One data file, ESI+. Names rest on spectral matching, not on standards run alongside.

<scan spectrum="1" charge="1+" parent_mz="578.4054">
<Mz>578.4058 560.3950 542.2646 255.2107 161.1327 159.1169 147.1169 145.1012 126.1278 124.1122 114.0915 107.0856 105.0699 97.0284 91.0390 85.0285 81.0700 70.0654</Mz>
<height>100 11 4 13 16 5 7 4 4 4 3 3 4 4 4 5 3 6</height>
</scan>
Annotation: Ion formula C33H56NO7+; adduct and structure open. Class: Steroids and steroid derivatives. tR 9.2 min.

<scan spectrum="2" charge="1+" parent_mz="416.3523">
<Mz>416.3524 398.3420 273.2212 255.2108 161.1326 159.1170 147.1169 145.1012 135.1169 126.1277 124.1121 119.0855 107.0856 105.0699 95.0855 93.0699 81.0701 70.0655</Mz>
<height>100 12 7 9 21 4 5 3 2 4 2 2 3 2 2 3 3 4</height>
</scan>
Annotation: [M+H]+ of Tomatidine (C27H45NO2); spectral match. CC1CCC2(NC1)OC1CC3C4CCC5CC(O)CCC5(C)C4CCC3(C)C1C2C Stereochemistry is not determined. Compound class: Lipids and lipid-like molecules / Steroids and steroid derivatives. tR 9.5 min.

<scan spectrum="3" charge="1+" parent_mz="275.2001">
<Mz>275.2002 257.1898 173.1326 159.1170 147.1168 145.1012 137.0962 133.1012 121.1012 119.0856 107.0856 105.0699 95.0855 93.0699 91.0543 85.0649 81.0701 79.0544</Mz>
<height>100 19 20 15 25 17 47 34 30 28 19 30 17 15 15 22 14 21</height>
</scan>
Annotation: Ion formula C18H27O2+; adduct and structure open. Class: Fatty Acyls. tR 9.3 min.

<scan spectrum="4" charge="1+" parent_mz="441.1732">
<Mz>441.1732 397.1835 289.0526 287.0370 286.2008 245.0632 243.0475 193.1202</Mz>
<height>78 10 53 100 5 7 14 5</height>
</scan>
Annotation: Ion C19H30NaO10+, likely [M+Na]+ of C19H30O10; structure open. tR 9.2 min.

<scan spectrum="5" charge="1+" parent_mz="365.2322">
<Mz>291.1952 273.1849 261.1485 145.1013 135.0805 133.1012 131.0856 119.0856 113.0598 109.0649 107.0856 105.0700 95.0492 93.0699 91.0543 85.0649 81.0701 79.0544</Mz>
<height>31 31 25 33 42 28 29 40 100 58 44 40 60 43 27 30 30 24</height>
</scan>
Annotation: Ion formula C21H33O5+; adduct and structure open. tR 9.2 min.

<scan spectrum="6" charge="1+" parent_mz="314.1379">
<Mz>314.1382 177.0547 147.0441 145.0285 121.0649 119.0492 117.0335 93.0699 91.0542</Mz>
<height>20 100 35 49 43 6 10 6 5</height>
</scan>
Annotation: C18H19NO4, seen as [M+H]+. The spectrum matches feruloyltyramine, COc1cc(C=CC(=O)NCCc2ccc(O)cc2)ccc1O (MSI level 2). Regioisomers cannot be ruled out by MS2. Compound class: Benzenoids / Phenols. tR 9.3 min.

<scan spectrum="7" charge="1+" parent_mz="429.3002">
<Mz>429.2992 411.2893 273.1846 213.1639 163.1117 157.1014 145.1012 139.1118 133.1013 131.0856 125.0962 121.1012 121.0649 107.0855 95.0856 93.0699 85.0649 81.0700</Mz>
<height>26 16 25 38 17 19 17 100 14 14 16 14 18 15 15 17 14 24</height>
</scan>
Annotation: Ion formula C27H41O4+; adduct and structure open. tR 8.9 min.

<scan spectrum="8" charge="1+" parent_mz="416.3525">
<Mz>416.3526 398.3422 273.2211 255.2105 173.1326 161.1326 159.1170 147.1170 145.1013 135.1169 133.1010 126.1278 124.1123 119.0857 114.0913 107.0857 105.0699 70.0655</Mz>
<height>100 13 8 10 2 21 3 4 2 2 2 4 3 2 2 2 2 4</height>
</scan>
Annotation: [M+H]+ of Tomatidine (C27H45NO2); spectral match. CC1CCC2(NC1)OC1CC3C4CCC5CC(O)CCC5(C)C4CCC3(C)C1C2C. Class: Lipids and lipid-like molecules > Steroids and steroid derivatives. tR 9.4 min.

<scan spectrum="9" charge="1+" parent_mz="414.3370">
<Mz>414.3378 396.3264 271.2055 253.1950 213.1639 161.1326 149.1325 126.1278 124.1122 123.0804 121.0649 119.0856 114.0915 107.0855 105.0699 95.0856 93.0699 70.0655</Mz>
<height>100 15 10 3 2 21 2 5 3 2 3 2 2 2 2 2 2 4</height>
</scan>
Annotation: Ion C27H44NO2+, likely [M+H]+ of C27H43NO2; structure open. Class: Steroids and steroid derivatives. tR 9.4 min.

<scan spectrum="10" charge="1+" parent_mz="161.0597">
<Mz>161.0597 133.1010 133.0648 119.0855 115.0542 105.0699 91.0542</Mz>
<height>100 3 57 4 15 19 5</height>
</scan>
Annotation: Ion formula C10H9O2+; adduct and structure open. tR 9.5 min.

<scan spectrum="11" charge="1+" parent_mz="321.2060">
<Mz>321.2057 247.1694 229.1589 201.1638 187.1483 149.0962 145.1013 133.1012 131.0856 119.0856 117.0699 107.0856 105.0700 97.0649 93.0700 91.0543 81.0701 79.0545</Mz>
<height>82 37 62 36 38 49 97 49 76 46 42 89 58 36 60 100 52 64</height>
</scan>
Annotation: Ion C19H29O4+, likely [M+H]+ of C19H28O4; structure open. tR 9.3 min.

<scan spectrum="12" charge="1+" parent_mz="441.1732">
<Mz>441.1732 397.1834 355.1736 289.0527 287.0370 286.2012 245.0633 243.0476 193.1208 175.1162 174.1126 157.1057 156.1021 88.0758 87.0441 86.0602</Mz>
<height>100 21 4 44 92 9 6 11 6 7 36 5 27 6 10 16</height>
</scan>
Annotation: Ion C19H30NaO10+, likely [M+Na]+ of C19H30O10; structure open. tR 9.3 min.

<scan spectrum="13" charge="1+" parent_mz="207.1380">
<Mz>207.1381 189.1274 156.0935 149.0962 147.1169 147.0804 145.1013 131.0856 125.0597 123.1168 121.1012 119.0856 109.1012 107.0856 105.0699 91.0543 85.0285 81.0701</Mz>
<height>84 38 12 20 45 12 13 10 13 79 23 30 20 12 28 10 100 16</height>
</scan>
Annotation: Ion formula C13H19O2+; adduct and structure open. tR 8.9 min.

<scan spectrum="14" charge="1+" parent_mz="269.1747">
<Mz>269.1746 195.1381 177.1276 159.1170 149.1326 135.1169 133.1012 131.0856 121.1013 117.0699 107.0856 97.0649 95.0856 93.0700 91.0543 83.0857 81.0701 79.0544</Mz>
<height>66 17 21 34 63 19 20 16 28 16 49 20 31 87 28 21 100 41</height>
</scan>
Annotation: Ion formula C15H25O4+; adduct and structure open. tR 9.3 min.

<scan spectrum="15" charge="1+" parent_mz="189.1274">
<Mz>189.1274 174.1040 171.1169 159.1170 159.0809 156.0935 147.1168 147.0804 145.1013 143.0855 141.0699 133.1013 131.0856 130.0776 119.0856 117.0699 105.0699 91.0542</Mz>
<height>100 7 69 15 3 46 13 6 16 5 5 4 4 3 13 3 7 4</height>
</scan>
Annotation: Ion formula C13H17O+; adduct and structure open. tR 8.9 min.

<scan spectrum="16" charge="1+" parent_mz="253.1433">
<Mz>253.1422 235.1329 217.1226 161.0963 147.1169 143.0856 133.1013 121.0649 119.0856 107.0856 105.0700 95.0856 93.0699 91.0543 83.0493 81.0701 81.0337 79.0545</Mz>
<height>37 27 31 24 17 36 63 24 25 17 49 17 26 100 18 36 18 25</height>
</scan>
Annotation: Ion formula C14H21O4+; adduct and structure open. tR 8.8 min.

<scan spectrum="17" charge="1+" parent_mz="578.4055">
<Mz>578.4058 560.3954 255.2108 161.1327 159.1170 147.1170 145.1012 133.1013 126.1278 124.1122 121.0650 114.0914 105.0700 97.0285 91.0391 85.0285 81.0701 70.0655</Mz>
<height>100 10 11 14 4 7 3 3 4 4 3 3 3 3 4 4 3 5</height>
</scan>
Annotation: Ion formula C33H56NO7+; adduct and structure open. Class: Steroids and steroid derivatives. tR 9.4 min.

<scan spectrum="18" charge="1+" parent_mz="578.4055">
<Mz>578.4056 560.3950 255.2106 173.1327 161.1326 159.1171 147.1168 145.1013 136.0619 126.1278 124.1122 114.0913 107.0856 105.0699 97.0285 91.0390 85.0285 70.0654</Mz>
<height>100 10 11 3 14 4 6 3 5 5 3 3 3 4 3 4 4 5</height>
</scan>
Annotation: Ion formula C33H56NO7+; adduct and structure open. Class: Steroids and steroid derivatives. tR 9.1 min.

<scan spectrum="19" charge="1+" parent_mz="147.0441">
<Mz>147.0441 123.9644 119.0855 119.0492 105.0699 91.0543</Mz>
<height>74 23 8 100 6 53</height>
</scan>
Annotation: Ion formula C9H7O2+; adduct and structure open. tR 9.0 min.

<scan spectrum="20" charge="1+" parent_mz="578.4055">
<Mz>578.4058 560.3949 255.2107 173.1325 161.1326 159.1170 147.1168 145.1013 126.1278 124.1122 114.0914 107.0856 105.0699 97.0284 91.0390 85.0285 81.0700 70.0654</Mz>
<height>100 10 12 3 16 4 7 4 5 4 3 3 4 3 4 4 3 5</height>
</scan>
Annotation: Ion formula C33H56NO7+; adduct and structure open. Class: Steroids and steroid derivatives. tR 9.5 min.

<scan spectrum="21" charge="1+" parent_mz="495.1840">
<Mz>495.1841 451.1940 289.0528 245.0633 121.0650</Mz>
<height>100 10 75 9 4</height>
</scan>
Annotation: Ion C22H32NaO11+, likely [M+Na]+ of C22H32O11; structure open. tR 9.0 min.

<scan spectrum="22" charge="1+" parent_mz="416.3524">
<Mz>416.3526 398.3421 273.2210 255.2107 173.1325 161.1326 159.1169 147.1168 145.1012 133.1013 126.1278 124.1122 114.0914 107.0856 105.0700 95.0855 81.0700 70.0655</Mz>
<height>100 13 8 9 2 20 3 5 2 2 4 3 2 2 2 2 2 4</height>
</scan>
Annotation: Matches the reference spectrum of Tomatidine. Formula C27H45NO2, ion [M+H]+, structure CC1CCC2(NC1)OC1CC3C4CCC5CC(O)CCC5(C)C4CCC3(C)C1C2C. Isomers are not excluded. Belongs to Lipids and lipid-like molecules > Steroids and steroid derivatives. tR 9.1 min.

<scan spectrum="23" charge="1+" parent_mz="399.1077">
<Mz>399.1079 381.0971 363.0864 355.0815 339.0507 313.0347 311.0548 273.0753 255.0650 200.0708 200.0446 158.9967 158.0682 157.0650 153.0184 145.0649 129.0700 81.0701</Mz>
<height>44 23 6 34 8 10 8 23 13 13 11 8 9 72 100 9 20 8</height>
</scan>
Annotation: Ion formula C21H19O8+; adduct and structure open. tR 8.9 min.

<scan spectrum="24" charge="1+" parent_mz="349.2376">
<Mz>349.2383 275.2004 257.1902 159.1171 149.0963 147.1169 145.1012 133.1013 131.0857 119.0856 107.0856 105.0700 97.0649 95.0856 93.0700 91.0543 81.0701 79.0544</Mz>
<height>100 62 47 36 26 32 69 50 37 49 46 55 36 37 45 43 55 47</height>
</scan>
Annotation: Ion formula C21H33O4+; adduct and structure open. tR 9.4 min.

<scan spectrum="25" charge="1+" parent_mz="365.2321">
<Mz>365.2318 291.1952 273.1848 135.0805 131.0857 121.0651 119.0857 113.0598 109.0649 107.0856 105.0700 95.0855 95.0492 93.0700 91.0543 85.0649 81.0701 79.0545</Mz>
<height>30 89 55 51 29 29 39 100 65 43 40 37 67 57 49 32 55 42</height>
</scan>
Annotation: Ion formula C21H33O5+; adduct and structure open. tR 9.5 min.

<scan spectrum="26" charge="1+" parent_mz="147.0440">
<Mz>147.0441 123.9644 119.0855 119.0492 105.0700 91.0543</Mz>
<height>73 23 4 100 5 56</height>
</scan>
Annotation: Ion formula C9H7O2+; adduct and structure open. tR 9.3 min.

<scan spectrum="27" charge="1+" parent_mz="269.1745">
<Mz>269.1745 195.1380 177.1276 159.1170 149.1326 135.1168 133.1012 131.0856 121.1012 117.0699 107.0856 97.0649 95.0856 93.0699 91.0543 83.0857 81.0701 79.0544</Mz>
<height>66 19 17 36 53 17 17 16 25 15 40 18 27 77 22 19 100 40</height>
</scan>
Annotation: Ion formula C15H25O4+; adduct and structure open. tR 9.4 min.

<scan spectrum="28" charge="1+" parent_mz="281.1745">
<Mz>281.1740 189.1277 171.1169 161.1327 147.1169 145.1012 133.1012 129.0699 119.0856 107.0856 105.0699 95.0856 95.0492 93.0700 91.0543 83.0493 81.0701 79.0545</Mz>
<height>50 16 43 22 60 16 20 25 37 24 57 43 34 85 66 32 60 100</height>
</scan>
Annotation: Ion formula C16H25O4+; adduct and structure open. tR 9.0 min.

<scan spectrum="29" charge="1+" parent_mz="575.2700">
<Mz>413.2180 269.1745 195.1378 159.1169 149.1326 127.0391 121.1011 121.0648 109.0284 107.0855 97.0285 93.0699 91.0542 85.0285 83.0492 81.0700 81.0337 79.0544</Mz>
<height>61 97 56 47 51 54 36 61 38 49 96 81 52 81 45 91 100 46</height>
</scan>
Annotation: Ion formula C27H43O13+; adduct and structure open. tR 9.4 min.

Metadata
Organism or sample type: Solanum lycopersicum
Acquired on: Q Exactive
Preparation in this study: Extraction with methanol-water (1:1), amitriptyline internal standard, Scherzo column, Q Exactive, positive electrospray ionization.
Run details: material: Leaves; extract: methanol-water (1:1); method: Scherzo column, positive ESI, Q Exactive
Title: Tomato Endophyte Positive Mode
